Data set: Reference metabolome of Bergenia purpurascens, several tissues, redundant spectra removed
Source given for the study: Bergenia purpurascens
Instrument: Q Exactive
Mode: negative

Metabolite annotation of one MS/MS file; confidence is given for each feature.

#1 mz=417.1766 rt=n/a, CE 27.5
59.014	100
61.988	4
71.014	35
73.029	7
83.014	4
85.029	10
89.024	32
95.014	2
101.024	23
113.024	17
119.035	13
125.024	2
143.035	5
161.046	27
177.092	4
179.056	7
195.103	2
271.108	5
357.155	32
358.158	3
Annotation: Ion formula C19H29O10-; adduct and structure open. (p = 1.00).
Assigned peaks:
59.014 C2H3O2-
71.014 C3H3O2-
73.029 C3H5O2-
85.029 C4H5O2-
89.024 C3H5O3-
101.024 C4H5O3-
113.024 C5H5O3-
119.035 C4H7O4-
143.035 C6H7O4-
161.046 C6H9O5-
177.092 C11H13O2-
179.056 C6H11O6-
357.155 C17H25O8- loss of C2H4O2

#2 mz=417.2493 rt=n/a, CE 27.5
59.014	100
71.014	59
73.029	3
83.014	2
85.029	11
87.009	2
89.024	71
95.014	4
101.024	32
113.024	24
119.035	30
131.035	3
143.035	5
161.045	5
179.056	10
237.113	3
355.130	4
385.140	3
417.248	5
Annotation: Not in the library, but it fragments like Linarionoside B (CC1=C(CCC(C)OC2OC(CO)C(O)C(O)C2O)C(C)(C)CC(O)C1) offset by +44.0262 = +C2H4O. (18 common, 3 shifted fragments) Ion C21H37O8-, neutral C21H38O8. The formula is firmer than the structure.
Assigned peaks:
59.014 C2H3O2-
71.014 C3H3O2-
73.029 C3H5O2-
83.014 C4H3O2-
85.029 C4H5O2-
87.009 C3H3O3-
89.024 C3H5O3-
95.014 C5H3O2-
101.024 C4H5O3-
113.024 C5H5O3-
119.035 C4H7O4-
131.035 C5H7O4-
143.035 C6H7O4-
161.045 C6H9O5-
417.248 C21H37O8- precursor

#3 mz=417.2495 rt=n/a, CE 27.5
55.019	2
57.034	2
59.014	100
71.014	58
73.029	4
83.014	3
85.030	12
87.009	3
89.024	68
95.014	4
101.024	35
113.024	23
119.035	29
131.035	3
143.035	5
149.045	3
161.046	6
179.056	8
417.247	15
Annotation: Level 3: related to the [M-H]- ion of Linarionoside B, CC1=C(CCC(C)OC2OC(CO)C(O)C(O)C2O)C(C)(C)CC(O)C1, with +C2H4O (+44.0262 Da). 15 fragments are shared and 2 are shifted. So [M-H]- of C21H38O8. The scaffold is a hypothesis.
Assigned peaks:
55.019 C3H3O-
57.034 C3H5O-
59.014 C2H3O2-
71.014 C3H3O2-
73.029 C3H5O2-
83.014 C4H3O2-
85.030 C4H5O2-
87.009 C3H3O3-
89.024 C3H5O3-
95.014 C5H3O2-
101.024 C4H5O3-
113.024 C5H5O3-
119.035 C4H7O4-
131.035 C5H7O4-
143.035 C6H7O4-
161.046 C6H9O5-
417.247 C21H37O8- precursor

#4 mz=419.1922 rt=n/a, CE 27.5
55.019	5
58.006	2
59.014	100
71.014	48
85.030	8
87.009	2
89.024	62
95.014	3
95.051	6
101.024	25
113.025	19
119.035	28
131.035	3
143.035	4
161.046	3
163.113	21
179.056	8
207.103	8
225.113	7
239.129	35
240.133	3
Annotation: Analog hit: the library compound | CC1=C(COC2OC(CO)C(O)C(O)C2O)C(C(CO)C(=O)O)CC1 | [M-H]- | delta +58.0419 | +C3H6O. 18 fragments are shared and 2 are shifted. Formula C19H32O10, [M-H]-. The scaffold is a hypothesis.
Assigned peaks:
55.019 C3H3O-
59.014 C2H3O2-
71.014 C3H3O2-
85.030 C4H5O2-
87.009 C3H3O3-
89.024 C3H5O3-
95.014 C5H3O2-
101.024 C4H5O3-
113.025 C5H5O3-
119.035 C4H7O4-
131.035 C5H7O4-
143.035 C6H7O4-
161.046 C6H9O5-
179.056 C6H11O6-
239.129 C13H19O4- loss of C6H12O6

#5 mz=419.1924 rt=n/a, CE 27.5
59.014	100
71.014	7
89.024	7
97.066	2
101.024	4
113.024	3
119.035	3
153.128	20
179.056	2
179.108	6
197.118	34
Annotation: Ion formula C19H31O10-; adduct and structure open. (p = 0.99).
Assigned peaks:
59.014 C2H3O2-
71.014 C3H3O2-
89.024 C3H5O3-
101.024 C4H5O3-
153.128 C10H17O-
179.108 C11H15O2-
197.118 C11H17O3-

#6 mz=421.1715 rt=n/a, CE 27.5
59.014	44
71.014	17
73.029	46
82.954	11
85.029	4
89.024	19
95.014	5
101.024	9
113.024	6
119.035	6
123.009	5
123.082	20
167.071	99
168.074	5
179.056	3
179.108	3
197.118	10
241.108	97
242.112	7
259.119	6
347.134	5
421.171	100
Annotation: Ion formula C18H29O11-; adduct and structure open. (p = 0.99).
Assigned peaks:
59.014 C2H3O2-
71.014 C3H3O2-
73.029 C3H5O2-
89.024 C3H5O3-
95.014 C5H3O2-
101.024 C4H5O3-
113.024 C5H5O3-
119.035 C4H7O4-
123.082 C8H11O-
167.071 C9H11O3-
197.118 C11H17O3-
241.108 C12H17O5- loss of C6H12O6
259.119 C12H19O6- loss of C6H10O5
421.171 C18H29O11- precursor

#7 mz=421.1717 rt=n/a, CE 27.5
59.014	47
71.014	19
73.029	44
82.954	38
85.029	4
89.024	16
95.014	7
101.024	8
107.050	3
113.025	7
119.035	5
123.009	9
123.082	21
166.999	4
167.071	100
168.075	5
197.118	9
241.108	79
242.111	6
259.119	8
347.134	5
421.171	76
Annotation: Ion formula C18H29O11-; adduct and structure open. (p = 0.99).
Assigned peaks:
59.014 C2H3O2-
71.014 C3H3O2-
73.029 C3H5O2-
89.024 C3H5O3-
95.014 C5H3O2-
101.024 C4H5O3-
113.025 C5H5O3-
119.035 C4H7O4-
123.082 C8H11O-
167.071 C9H11O3-
197.118 C11H17O3-
241.108 C12H17O5- loss of C6H12O6
259.119 C12H19O6- loss of C6H10O5
347.134 C15H23O9- loss of C3H6O2
421.171 C18H29O11- precursor

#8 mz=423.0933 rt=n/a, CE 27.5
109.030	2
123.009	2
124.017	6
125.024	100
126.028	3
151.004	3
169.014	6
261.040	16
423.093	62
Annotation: Likely formula C19H20O11 ([M-H]-, ion C19H19O11-). (p = 0.99).
Chance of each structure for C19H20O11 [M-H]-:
O=C(Oc1ccc(OC2OC(CO)C(O)C(O)C2O)c(O)c1)c1ccc(O)c(O)c1 (0.25)
O=C(Oc1ccc(OC2OC(CO)C(O)C(O)C2O)cc1)c1cc(O)c(O)c(O)c1 (0.10)
something else (0.65)
Assigned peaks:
125.024 C6H5O3-
169.014 C7H5O5-
261.040 C13H9O6- loss of C6H10O5
423.093 C19H19O11- precursor

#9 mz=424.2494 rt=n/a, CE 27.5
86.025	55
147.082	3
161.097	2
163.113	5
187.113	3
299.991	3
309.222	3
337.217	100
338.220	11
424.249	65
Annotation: Best ion formula, uncertain: C26H34NO4-. (p = 0.80).
Assigned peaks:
86.025 C3H4NO2-
163.113 C11H15O-
337.217 C23H29O2- loss of C3H5NO2
424.249 C26H34NO4- precursor

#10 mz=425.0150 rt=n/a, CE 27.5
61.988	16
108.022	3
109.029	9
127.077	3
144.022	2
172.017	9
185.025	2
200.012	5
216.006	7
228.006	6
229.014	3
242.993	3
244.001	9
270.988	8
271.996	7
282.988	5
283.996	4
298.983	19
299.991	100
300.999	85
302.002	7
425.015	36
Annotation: Ion formula C20H9O11-; adduct and structure open. Class: Tannins. (p = 1.00)

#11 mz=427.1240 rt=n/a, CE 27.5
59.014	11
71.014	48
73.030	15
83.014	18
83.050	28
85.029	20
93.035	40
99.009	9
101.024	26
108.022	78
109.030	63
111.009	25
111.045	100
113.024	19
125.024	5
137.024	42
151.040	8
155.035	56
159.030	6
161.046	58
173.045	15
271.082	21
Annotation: Best ion formula, uncertain: C19H23O11-. (p = 0.76).
Assigned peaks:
59.014 C2H3O2-
71.014 C3H3O2-
73.030 C3H5O2-
83.014 C4H3O2-
83.050 C5H7O-
85.029 C4H5O2-
93.035 C6H5O-
99.009 C4H3O3-
101.024 C4H5O3-
108.022 C6H4O2-•
109.030 C6H5O2-
111.009 C5H3O3-
111.045 C6H7O2-
113.024 C5H5O3-
125.024 C6H5O3-
137.024 C7H5O3-
151.040 C8H7O3-
155.035 C7H7O4-
159.030 C6H7O5-
161.046 C6H9O5-
173.045 C7H9O5-
271.082 C12H15O7- loss of C7H8O4

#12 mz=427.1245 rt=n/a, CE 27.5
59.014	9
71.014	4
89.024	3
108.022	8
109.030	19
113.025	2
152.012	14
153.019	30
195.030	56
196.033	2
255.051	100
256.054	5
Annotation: Best ion formula, uncertain: C19H23O11-. (p = 0.89).
Assigned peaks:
59.014 C2H3O2-
71.014 C3H3O2-
109.030 C6H5O2-
152.012 C7H4O4-•
153.019 C7H5O4-
195.030 C9H7O5-
255.051 C11H11O7- loss of C8H12O4

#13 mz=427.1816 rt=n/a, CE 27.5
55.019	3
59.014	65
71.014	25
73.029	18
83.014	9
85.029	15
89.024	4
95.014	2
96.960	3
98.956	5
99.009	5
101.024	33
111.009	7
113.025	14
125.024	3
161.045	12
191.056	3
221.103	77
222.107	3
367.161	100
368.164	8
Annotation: Ion formula C17H31O12-; adduct and structure open. Class: Organooxygen compounds. (p = 0.98).
Assigned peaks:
59.014 C2H3O2-
71.014 C3H3O2-
73.029 C3H5O2-
83.014 C4H3O2-
85.029 C4H5O2-
99.009 C4H3O3-
101.024 C4H5O3-
111.009 C5H3O3-
113.025 C5H5O3-
161.045 C6H9O5-
221.103 C9H17O6-
367.161 C15H27O10- loss of C2H4O2

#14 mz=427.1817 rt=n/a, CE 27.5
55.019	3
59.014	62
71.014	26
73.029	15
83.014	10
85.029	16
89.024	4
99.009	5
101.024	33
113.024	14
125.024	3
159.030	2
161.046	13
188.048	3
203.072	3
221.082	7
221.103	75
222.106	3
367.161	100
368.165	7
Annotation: Ion formula C17H31O12-; adduct and structure open. Class: Organooxygen compounds. (p = 0.98).
Assigned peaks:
59.014 C2H3O2-
71.014 C3H3O2-
73.029 C3H5O2-
83.014 C4H3O2-
85.029 C4H5O2-
99.009 C4H3O3-
101.024 C4H5O3-
113.024 C5H5O3-
161.046 C6H9O5-
221.082 C12H13O4-
221.103 C9H17O6-
367.161 C15H27O10- loss of C2H4O2

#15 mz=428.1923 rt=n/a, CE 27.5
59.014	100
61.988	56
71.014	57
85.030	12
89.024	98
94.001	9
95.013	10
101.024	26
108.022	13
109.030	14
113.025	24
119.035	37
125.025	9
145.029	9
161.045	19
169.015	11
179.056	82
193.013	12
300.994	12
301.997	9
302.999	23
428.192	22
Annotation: Ion formula C20H30NO9-; adduct and structure open. (p = 0.95).
Assigned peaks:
59.014 C2H3O2-
71.014 C3H3O2-
85.030 C4H5O2-
89.024 C3H5O3-
95.013 C5H3O2-
101.024 C4H5O3-
108.022 C6H4O2-•
109.030 C6H5O2-
113.025 C5H5O3-
119.035 C4H7O4-
125.025 C6H5O3-
145.029 C9H5O2-
161.045 C6H9O5-
169.015 C7H5O5-
179.056 C6H11O6-
193.013 C9H5O5-
428.192 C20H30NO9- precursor

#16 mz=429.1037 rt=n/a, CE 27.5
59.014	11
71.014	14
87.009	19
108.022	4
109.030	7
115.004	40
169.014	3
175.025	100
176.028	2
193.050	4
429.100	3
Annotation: Best ion formula, uncertain: C18H21O12-. (p = 0.81).
Assigned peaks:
59.014 C2H3O2-
71.014 C3H3O2-
87.009 C3H3O3-
109.030 C6H5O2-
115.004 C4H3O4-
175.025 C6H7O6-
429.100 C18H21O12- precursor

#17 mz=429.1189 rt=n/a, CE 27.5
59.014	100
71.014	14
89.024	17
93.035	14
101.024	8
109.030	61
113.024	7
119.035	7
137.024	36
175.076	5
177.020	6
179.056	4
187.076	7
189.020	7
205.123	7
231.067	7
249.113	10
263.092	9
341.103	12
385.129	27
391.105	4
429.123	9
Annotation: Likely formula C22H22O9 ([M-H]-, ion C22H21O9-). (p = 0.92).
Assigned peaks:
59.014 C2H3O2-
71.014 C3H3O2-
89.024 C3H5O3-
93.035 C6H5O-
101.024 C4H5O3-
109.030 C6H5O2-
113.024 C5H5O3-
119.035 C4H7O4-
137.024 C7H5O3-
175.076 C11H11O2-
177.020 C9H5O4-
179.056 C6H11O6-
187.076 C12H11O2-
231.067 C13H11O4- loss of C9H10O5
249.113 C14H17O4- loss of C8H4O5
263.092 C14H15O5- loss of C8H6O4
341.103 C19H17O6- loss of C3H4O3
385.129 C21H21O7- loss of CO2
429.123 C22H21O9- precursor

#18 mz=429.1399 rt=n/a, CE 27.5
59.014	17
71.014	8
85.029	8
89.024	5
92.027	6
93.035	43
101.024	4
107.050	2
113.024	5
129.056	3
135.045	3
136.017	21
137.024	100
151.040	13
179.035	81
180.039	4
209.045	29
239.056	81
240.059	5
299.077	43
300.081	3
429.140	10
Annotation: Likely formula C19H26O11 ([M-H]-, ion C19H25O11-). (p = 1.00).
Assigned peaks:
59.014 C2H3O2-
71.014 C3H3O2-
85.029 C4H5O2-
89.024 C3H5O3-
93.035 C6H5O-
101.024 C4H5O3-
113.024 C5H5O3-
136.017 C7H4O3-•
137.024 C7H5O3-
151.040 C8H7O3-
179.035 C9H7O4-
209.045 C10H9O5-
239.056 C11H11O6- loss of C8H14O5
299.077 C13H15O8- loss of C6H10O3
429.140 C19H25O11- precursor

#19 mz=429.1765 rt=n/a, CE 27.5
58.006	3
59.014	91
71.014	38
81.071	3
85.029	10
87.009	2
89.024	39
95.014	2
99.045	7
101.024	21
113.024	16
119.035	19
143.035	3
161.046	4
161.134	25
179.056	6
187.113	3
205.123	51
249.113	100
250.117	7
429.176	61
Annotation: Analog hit: 12:4+3O fatty acyl hexoside | O=C(O)CC1CCC(=O)C1CC=CCCOC1OC(CO)C(O)C(O)C1O | [M-H]- | delta +42.0106 | +C2H2O. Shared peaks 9, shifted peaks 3. So [M-H]- of C20H30O10. Likely change: an acetyl group added. The formula is firmer than the structure.
Assigned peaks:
59.014 C2H3O2-
71.014 C3H3O2-
85.029 C4H5O2-
87.009 C3H3O3-
89.024 C3H5O3-
95.014 C5H3O2-
99.045 C5H7O2-
101.024 C4H5O3-
113.024 C5H5O3-
119.035 C4H7O4-
143.035 C6H7O4-
161.046 C6H9O5-
205.123 C13H17O2-
249.113 C14H17O4- loss of C6H12O6
429.176 C20H29O10- precursor

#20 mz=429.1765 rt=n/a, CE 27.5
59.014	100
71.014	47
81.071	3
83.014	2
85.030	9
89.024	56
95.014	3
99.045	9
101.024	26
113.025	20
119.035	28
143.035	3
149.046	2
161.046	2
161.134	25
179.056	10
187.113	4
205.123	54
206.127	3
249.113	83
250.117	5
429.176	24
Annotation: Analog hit: 12:4+3O fatty acyl hexoside | O=C(O)CC1CCC(=O)C1CC=CCCOC1OC(CO)C(O)C(O)C1O | [M-H]- | delta +42.0106 | +C2H2O. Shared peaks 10, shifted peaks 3. So [M-H]- of C20H30O10. Suggests an acetyl group added. Treat the relationship as a lead only.
Assigned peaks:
59.014 C2H3O2-
71.014 C3H3O2-
83.014 C4H3O2-
85.030 C4H5O2-
89.024 C3H5O3-
95.014 C5H3O2-
99.045 C5H7O2-
101.024 C4H5O3-
113.025 C5H5O3-
119.035 C4H7O4-
143.035 C6H7O4-
161.046 C6H9O5-
205.123 C13H17O2-
249.113 C14H17O4- loss of C6H12O6
429.176 C20H29O10- precursor
